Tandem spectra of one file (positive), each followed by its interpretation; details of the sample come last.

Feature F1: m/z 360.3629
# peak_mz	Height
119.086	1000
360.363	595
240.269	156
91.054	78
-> The ion is C25H46N+. Confidence 1.00. RT 10.4 min.

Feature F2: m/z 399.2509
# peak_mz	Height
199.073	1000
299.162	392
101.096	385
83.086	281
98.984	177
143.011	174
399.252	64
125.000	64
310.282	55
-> [M+H]+, C18H39O7P, O=P(OCCOCCCC)(OCCOCCCC)OCCOCCCC, Tri(butoxyethyl)phosphate [level 2]. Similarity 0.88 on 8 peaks. RT 10.4 min.

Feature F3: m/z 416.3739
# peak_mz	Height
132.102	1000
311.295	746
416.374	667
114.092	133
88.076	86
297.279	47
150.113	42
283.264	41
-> The ion is C24H50NO4+. Confidence 1.00. RT 10.4 min.

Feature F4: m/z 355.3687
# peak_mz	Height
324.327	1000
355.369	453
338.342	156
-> C22H47N2O+; most likely C22H46N2O as [M+H]+. No structure assigned. Confidence 1.00. RT 10.4 min.
Chance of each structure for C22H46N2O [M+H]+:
N-[3-(methylamino)propyl]octadecanamide, CCCCCCCCCCCCCCCCCC(=O)NCCCNC (16%)
none of these (84%)

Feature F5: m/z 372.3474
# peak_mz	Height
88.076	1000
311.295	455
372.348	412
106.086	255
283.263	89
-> The ion is C22H46NO3+. Confidence 1.00. RT 10.5 min.

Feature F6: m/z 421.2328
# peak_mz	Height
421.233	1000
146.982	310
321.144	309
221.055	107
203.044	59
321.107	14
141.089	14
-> C18H39NaO7P+; most likely C18H39O7P as [M+Na]+. No structure assigned. Confidence 1.00. RT 10.5 min.
Chance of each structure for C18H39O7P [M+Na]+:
Tri(butoxyethyl)phosphate, CCCCOCCOP(=O)(OCCOCCCC)OCCOCCCC (17%)
none of these (83%)

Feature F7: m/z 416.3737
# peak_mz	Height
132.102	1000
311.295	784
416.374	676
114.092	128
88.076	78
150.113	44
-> The ion is C24H50NO4+. Confidence 1.00. RT 10.5 min.

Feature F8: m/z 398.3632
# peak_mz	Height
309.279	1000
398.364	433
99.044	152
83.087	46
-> The ion is C24H48NO3+. Confidence 1.00. RT 10.6 min.
Chance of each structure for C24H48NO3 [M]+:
CCCCCCCCC=CCCCCCCCC(=O)OCC[N+](C)(C)CCO (46%)
none of these (54%)

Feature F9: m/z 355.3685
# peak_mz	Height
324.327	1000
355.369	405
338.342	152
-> C22H47N2O+; most likely C22H46N2O as [M+H]+. No structure assigned. Confidence 1.00. RT 10.6 min.
Chance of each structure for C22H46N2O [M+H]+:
N-[3-(methylamino)propyl]octadecanamide, CCCCCCCCCCCCCCCCCC(=O)NCCCNC (16%)
none of these (84%)

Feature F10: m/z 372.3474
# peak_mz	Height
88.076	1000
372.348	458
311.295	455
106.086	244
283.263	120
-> C22H46NO3+; most likely C22H45NO3 as [M+H]+. No structure assigned. Confidence 0.99. RT 10.6 min.
Chance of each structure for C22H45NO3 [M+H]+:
N,N-bis(2-hydroxyethyl)octadecanamide, CCCCCCCCCCCCCCCCCC(=O)N(CCO)CCO (28%)
2-(2-hydroxyethylamino)ethyl octadecanoate, CCCCCCCCCCCCCCCCCC(=O)OCCNCCO (24%)
none of these (48%)

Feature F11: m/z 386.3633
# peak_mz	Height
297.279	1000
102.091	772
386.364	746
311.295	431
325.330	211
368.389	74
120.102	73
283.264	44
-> C23H48NO3+; most likely C23H47NO3 as [M+H]+. No structure assigned. Class: Fatty Acyls. Confidence 0.92. RT 10.6 min.
Chance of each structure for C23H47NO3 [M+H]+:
2-[2-hydroxyethyl(methyl)amino]ethyl octadecanoate, CCCCCCCCCCCCCCCCCC(=O)OCCN(C)CCO (15%)
CCCCCCCCCCCCCCCCCC(=O)N(CCO)CC(C)O (in silico) (3%)
none of these (82%)

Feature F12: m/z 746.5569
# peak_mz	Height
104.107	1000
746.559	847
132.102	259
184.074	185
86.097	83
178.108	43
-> C44H76NO8+; most likely C44H75NO8 as [M+H]+. No structure assigned. Confidence 0.91. RT 10.6 min.

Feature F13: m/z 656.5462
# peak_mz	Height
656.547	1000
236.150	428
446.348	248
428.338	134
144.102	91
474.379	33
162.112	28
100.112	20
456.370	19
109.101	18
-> [M+H]+ of DGTS 28:0, C38H73NO7 (rule-based lipid annotation). RT 10.6 min.

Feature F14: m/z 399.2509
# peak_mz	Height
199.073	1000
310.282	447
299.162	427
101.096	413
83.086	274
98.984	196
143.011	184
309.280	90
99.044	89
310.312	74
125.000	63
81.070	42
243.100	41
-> Tri(butoxyethyl)phosphate, CCCCOCCOP(=O)(OCCOCCCC)OCCOCCCC; C18H39O7P, [M+H]+. No standard was run. Class: Organic phosphoric acids and derivatives. Confidence 0.91. RT 10.6 min.
Chance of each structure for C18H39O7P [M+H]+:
Tri(butoxyethyl)phosphate, CCCCOCCOP(=O)(OCCOCCCC)OCCOCCCC (91%)
none of these (9%)

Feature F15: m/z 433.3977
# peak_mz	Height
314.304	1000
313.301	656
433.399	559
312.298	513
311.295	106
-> Not annotated. RT 10.6 min.

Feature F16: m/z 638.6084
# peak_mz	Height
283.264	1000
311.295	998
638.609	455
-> The ion is C40H80NO4+. Confidence 0.95. RT 10.6 min.

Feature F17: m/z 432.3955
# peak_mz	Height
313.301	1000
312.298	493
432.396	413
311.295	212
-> Unassigned. RT 10.6 min.

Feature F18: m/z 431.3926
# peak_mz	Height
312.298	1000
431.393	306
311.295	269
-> No annotation. RT 10.7 min.

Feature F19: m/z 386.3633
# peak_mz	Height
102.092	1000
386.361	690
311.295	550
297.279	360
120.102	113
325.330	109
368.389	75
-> No annotation. RT 10.7 min.

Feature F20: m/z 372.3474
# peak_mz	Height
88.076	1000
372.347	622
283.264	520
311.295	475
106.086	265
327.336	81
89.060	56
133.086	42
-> The ion is C22H46NO3+. Confidence 1.00. RT 10.7 min.

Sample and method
Acquired on: Q Exactive
This injection: run type: blank
Project: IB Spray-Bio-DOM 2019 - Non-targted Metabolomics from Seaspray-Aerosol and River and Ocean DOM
